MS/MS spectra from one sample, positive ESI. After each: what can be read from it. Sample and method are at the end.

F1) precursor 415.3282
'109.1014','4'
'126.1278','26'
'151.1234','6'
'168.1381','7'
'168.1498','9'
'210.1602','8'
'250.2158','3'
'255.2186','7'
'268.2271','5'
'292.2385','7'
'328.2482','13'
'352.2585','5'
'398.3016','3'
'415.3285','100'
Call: Formula only (level 4): C21H42N4O4, [M+H]+. tR 6.6 min.
Fragment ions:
- 109.1014 C8H13+
- 126.1278 C8H16N+
- 151.1234 C9H15N2+
- 168.1381 C10H18NO+
- 168.1498 C9H18N3+
- 210.1602 C11H20N3O+
- 250.2158 C14H26N4+•
- 255.2186 C13H27N4O+
- 268.2271 C16H30NO2+
- 328.2482 C18H34NO4+
- 398.3016 C21H40N3O4+
- 415.3285 C21H43N4O4+ (precursor)

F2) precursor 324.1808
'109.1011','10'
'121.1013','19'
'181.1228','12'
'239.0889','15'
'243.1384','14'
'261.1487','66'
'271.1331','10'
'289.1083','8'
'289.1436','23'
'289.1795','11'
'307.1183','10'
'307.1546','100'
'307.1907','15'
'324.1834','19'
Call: C17H26NO5+; most likely C17H22O5 as [M+NH4]+. No structure assigned. tR 6.8 min.
Candidates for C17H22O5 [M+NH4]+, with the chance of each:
- Tenulin, CC1CC2OC(=O)C3(C)C2C(OC3(C)O)C2(C)C(=O)C=CC12: 0.24
- CC1CCC23C4C(=O)OC2(C1)OC1OC(=O)C4C1(C)C3(C)C: 0.03
- none of these: 0.73
Fragment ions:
- 109.1011 C8H13+
- 121.1013 C9H13+
- 181.1228 C11H17O2+
- 243.1384 C16H19O2+
- 261.1487 C16H21O3+
- 271.1331 C17H19O3+
- 289.1436 C17H21O4+
- 307.1546 C17H23O5+
- 324.1834 C17H26NO5+ (precursor)

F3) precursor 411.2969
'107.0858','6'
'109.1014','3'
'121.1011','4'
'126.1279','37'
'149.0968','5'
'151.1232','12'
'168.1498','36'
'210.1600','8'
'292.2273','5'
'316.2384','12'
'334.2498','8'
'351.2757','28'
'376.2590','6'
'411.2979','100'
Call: C21H39N4O4+; most likely C21H38N4O4 as [M+H]+. No structure assigned. tR 6.8 min.
Fragment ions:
- 107.0858 C8H11+
- 109.1014 C8H13+
- 121.1011 C9H13+
- 126.1279 C8H16N+
- 149.0968 C10H13O+
- 151.1232 C9H15N2+
- 168.1498 C9H18N3+
- 210.1600 C11H20N3O+
- 292.2273 C18H30NO2+
- 316.2384 C19H30N3O+
- 334.2498 C19H32N3O2+
- 351.2757 C19H35N4O2+
- 376.2590 C21H34N3O3+
- 411.2979 C21H39N4O4+ (precursor)

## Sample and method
Source given for the study: Ocean Environmental Samples
Mass spectrometer: Q Exactive
Sample metadata: method: Q Exactive
Project: 220420 EcoHABMBARI0421 EnvMetabOrbi
